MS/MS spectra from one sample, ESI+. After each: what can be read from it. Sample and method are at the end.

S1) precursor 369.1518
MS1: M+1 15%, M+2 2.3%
{"ms2": [[163.0011, 3, "C6H4NaO4+"], [193.1200, 61, "C10H18NaO2+"], [194.1231, 6], [199.0224, 9], [217.0324, 3, "C6H10NaO7+"], [369.1516, 100, "precursor"]]}
What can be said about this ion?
Likely formula C16H26O8 ([M+Na]+, ion C16H26NaO8+). (p = 0.95). It comes off at 4.3 min. CE 15.

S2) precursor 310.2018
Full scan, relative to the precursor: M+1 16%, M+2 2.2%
{"ms2": [[105.0708, 24, "C8H9+"], [107.0862, 27, "C8H11+"], [121.1018, 100, "C9H13+"], [122.1062, 12], [131.0858, 6, "C10H11+"], [144.1031, 15, "C7H14NO2+"], [149.0971, 10, "C10H13O+"], [209.8724, 25], [209.8775, 7], [210.8802, 4], [227.8858, 5], [250.8990, 7], [251.1276, 10, "C14H19O4+ loss of C3H9N"], [310.2020, 69, "precursor"]]}
Annotation?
The ion is C17H28NO4+. (p = 0.99). It comes off at 5.7 min. CE 15.

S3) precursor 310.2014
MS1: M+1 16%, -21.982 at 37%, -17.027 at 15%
{"ms2": [[105.0708, 29, "C8H9+"], [107.0492, 8, "C7H7O+"], [107.0865, 15, "C8H11+"], [109.0663, 4, "C7H9O+"], [111.0450, 12, "C6H7O2+"], [119.0852, 6, "C9H11+"], [121.1019, 100, "C9H13+"], [122.1047, 15], [123.1171, 6, "C9H15+"], [125.0597, 13, "C7H9O2+"], [125.0632, 4], [129.0693, 6, "C10H9+"], [129.0792, 8], [131.0862, 8, "C10H11+"], [143.0874, 4], [144.1025, 48, "C7H14NO2+"], [147.0436, 6, "C9H7O2+"], [149.0962, 62, "C10H13O+"], [150.0992, 6], [167.1054, 81, "C10H15O2+"], [167.1097, 54], [168.1108, 13], [209.8739, 11], [210.8730, 4], [227.8857, 5], [250.9007, 6], [251.1283, 38, "C14H19O4+ loss of C3H9N"], [310.2007, 95, "precursor"]]}
Which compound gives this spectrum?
The ion is C17H28NO4+. (p = 0.99). It comes off at 6.0 min. CE 15.

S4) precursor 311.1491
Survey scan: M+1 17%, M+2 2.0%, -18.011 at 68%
{"ms2": [[105.0703, 72, "C8H9+"], [107.0861, 100, "C8H11+"], [109.1010, 15, "C8H13+"], [117.0694, 39, "C9H9+"], [117.0737, 13], [119.0871, 55], [121.0657, 18, "C8H9O+"], [121.0994, 13], [121.1038, 18], [128.0627, 26], [129.0703, 19, "C10H9+"], [131.0862, 46, "C10H11+"], [133.1015, 28, "C10H13+"], [135.1167, 57, "C10H15+"], [141.0705, 15, "C11H9+"], [143.0872, 17], [145.1012, 44, "C11H13+"], [147.0827, 21], [147.1197, 13], [149.0961, 18, "C10H13O+"], [153.0697, 14, "C12H9+"], [157.1006, 27, "C12H13+"], [159.0803, 15, "C11H11O+"], [159.1192, 23], [161.0966, 23, "C11H13O+"], [163.1120, 26, "C11H15O+"], [185.0441, 13, "C8H9O5+"], [187.1110, 22, "C13H15O+"], [201.1244, 17], [205.1240, 39, "C13H17O2+"], [223.1335, 16, "C13H19O3+ loss of C3H4O3"], [229.1202, 13], [236.1424, 16], [247.1323, 42, "C15H19O3+ loss of CH2O2 + H2O"], [275.1297, 18, "C16H19O4+ loss of 2 H2O"], [293.1387, 23, "C16H21O5+ loss of H2O"]]}
Annotation?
Best ion formula, uncertain: C16H23O6+. (p = 0.51). It comes off at 4.6 min. CE 15.

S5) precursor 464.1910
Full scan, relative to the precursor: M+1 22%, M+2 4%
{"ms2": [[115.0551, 7, "C9H7+"], [137.0602, 16, "C8H9O2+"], [143.0502, 6, "C10H7O+"], [160.0525, 6], [171.0444, 9, "C11H7O2+"], [175.0756, 5, "C11H11O2+"], [188.0463, 4], [203.0704, 100, "C12H11O3+"], [204.0741, 15], [288.1594, 66, "C17H22NO3+"], [289.1632, 13], [464.1907, 6, "precursor"]]}
Identity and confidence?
Likely formula C23H29NO9 ([M+H]+, ion C23H30NO9+). Likely class: Organooxygen compounds. (p = 0.96). It comes off at 5.9 min. CE 15.
Structure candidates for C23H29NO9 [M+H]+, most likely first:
COc1cc(C=CC=CC(=O)N2CCCCC2)ccc1OC1OC(C(=O)O)C(O)C(O)C1O (in silico) (21%)
COc1ccc(C=CC=CC(=O)N2CCCCC2)cc1OC1OC(C(=O)O)C(O)C(O)C1O (in silico) (3%)
not listed (76%)

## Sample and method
MS platform: Waters SYNAPT G2-S
